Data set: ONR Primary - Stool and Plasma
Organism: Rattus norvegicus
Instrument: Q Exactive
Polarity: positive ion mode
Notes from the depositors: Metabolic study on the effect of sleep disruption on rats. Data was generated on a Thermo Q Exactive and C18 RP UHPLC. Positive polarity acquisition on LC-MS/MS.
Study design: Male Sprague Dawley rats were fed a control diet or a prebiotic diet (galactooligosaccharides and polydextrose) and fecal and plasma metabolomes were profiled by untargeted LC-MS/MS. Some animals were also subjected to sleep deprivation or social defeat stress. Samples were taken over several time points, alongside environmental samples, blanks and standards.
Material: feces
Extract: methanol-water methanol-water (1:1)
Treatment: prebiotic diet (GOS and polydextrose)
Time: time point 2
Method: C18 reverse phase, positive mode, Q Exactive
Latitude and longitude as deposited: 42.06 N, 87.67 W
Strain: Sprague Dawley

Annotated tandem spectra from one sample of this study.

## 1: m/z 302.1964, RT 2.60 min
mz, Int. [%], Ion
55.0551, 7, C4H7+
83.0498, 4, C5H7O+
84.0813, 7, C5H10N+
86.0970, 5, C5H12N+
100.0762, 13, C5H10NO+
101.0602, 14, C5H9O2+
112.0761, 53, C6H10NO+
140.0706, 43, C7H10NO2+
149.0598, 19, C9H9O2+
149.0963, 5, C10H13O+
150.0634, 6, 
166.1230, 4, C10H16NO+
173.0962, 7, C12H13O+
184.1330, 15, C10H18NO2+
191.1068, 4, C12H15O2+
238.1812, 7, C14H24NO2+ (loss of CH2O2 + H2O)
266.1748, 29, C15H24NO3+ (loss of 2 H2O)
302.1964, 100, C15H28NO5+ (precursor)
Call: Likely formula C15H27NO5 ([M+H]+, ion C15H28NO5+).

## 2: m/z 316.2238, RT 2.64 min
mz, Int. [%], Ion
81.0705, 11, C6H9+
86.0970, 98, C5H12N+
93.0706, 9, C7H9+
123.0442, 19, C7H7O2+
124.0480, 8, 
144.1019, 10, C7H14NO2+
145.0641, 10, C10H9O+
149.0598, 27, C9H9O2+
150.0633, 10, 
157.1336, 100, C8H17N2O+
159.1172, 7, C12H15+
185.1290, 20, C9H17N2O2+
187.0750, 8, 
188.0795, 7, 
205.0863, 14, 
279.1001, 10, 
280.1046, 25, 
298.1159, 30, 
Call: Likely formula C15H29N3O4 ([M+H]+, ion C15H30N3O4+).

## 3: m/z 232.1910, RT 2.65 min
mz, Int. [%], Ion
55.0551, 12, C4H7+
72.0815, 30, C4H10N+
73.0847, 3, 
83.0497, 5, C5H7O+
84.0814, 16, C5H10N+
86.0970, 16, C5H12N+
97.1016, 2, C7H13+
100.0761, 8, C5H10NO+
101.0602, 17, C5H9O2+
112.0761, 39, C6H10NO+
114.1281, 15, C7H16N+
130.0865, 10, C6H12NO2+
132.1384, 3, C7H18NO+
168.1752, 2, C11H22N+ (loss of CH2O2 + H2O)
196.1699, 16, C12H22NO+ (loss of 2 H2O)
214.1803, 36, C12H24NO2+ (loss of H2O)
215.1834, 2, 
232.1908, 100, C12H26NO3+ (precursor)
Call: Likely formula C12H25NO3 ([M+H]+, ion C12H26NO3+).

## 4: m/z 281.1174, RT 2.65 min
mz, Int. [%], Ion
107.0495, 93, C7H7O+
120.0810, 11, 
131.0492, 12, C9H7O+
133.0648, 16, C9H9O+
145.0651, 15, C10H9O+
157.0648, 26, C11H9O+
159.0807, 16, C11H11O+
169.0648, 14, C12H9O+
187.0757, 10, C12H11O2+ (loss of C6H6O)
211.0755, 13, C14H11O2+ (loss of C4H6O)
217.1013, 10, C17H13+ (loss of CH2O2 + H2O)
233.0960, 29, C17H13O+ (loss of CH4O2)
235.1123, 17, C17H15O+ (loss of CH2O2)
245.0960, 36, C18H13O+ (loss of 2 H2O)
248.0823, 27, 
251.1063, 39, C17H15O2+ (loss of CH2O)
263.1064, 55, C18H15O2+ (loss of H2O)
281.1181, 100, C18H17O3+ (precursor)
Call: The ion is best explained as C18H17O3+.

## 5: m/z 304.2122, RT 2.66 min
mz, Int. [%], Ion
55.0550, 5, C4H7+
81.0705, 6, C6H9+
84.0814, 10, C5H10N+
86.0969, 6, C5H12N+
100.0761, 9, C5H10NO+
101.0601, 7, C5H9O2+
112.0760, 15, C6H10NO+
120.0808, 3, C8H10N+
130.0863, 9, C6H12NO2+
133.1018, 4, C10H13+
151.1120, 9, C10H15O+
168.1385, 5, C10H18NO+
180.1020, 4, 
186.1496, 3, C10H20NO2+
250.1802, 12, C15H24NO2+ (loss of 3 H2O)
286.2018, 29, C15H28NO4+ (loss of H2O)
287.2026, 3, 
304.2120, 100, C15H30NO5+ (precursor)
Call: Likely formula C15H29NO5 ([M+H]+, ion C15H30NO5+).

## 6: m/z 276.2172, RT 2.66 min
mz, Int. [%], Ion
67.0549, 4, C5H7+
69.0706, 4, C5H9+
71.0863, 3, C5H11+
81.0705, 13, C6H9+
100.0762, 10, C5H10NO+
101.0599, 15, C5H9O2+
118.0863, 9, C5H12NO2+
123.1172, 5, C9H15+
138.0912, 3, C8H12NO+
140.1432, 3, C9H18N+
141.1275, 12, C9H17O+
158.1541, 7, C9H20NO+
174.1124, 16, C8H16NO3+
222.1854, 3, C14H24NO+ (loss of 3 H2O)
240.1961, 7, C14H26NO2+ (loss of 2 H2O)
258.2063, 55, C14H28NO3+ (loss of H2O)
259.2090, 3, 
276.2170, 100, C14H30NO4+ (precursor)
Call: Likely formula C14H29NO4 ([M+H]+, ion C14H30NO4+).

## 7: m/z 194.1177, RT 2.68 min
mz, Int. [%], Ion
58.0659, 21, 
83.0862, 4, C6H11+
91.0547, 3, C7H7+
105.0702, 5, C8H9+ (loss of C3H7NO2)
107.0494, 5, C7H7O+ (loss of C4H9NO)
119.0857, 3, C9H11+ (loss of C2H5NO2)
121.0648, 3, C8H9O+ (loss of C3H7NO)
123.0917, 6, 
131.0856, 3, C10H11+ (loss of CH5NO2)
133.1012, 5, C10H13+ (loss of CH3NO2)
135.0441, 62, C8H7O2+ (loss of C3H9N)
135.0804, 3, C9H11O+ (loss of C2H5NO)
135.1166, 3, C10H15+ (loss of CHNO2)
147.0808, 11, C10H11O+ (loss of CH5NO)
147.1171, 3, 
148.0836, 7, 
149.0961, 5, C10H13O+ (loss of CH3NO)
194.1175, 100, C11H16NO2+ (precursor)
Call: The ion is C11H16NO2+.

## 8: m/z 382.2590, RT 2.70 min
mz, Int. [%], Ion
74.0607, 2, C3H8NO+
91.0547, 6, C7H7+
94.0658, 6, C6H8N+
105.0700, 4, C8H9+
116.0709, 2, C5H10NO2+
117.0695, 2, C9H9+
121.0649, 3, C8H9O+
133.0651, 2, C9H9O+
208.1696, 2, C13H22NO+
212.1646, 2, C12H22NO2+
226.1799, 2, C13H24NO2+
230.1751, 6, C12H24NO3+
244.1911, 9, C13H26NO3+
310.2162, 2, C21H28NO+ (loss of H8O4)
328.2270, 6, C21H30NO2+ (loss of 3 H2O)
346.2381, 7, C21H32NO3+ (loss of 2 H2O)
364.2489, 15, C21H34NO4+ (loss of H2O)
382.2592, 100, C21H36NO5+ (precursor)
Call: Likely formula C21H35NO5 ([M+H]+, ion C21H36NO5+).
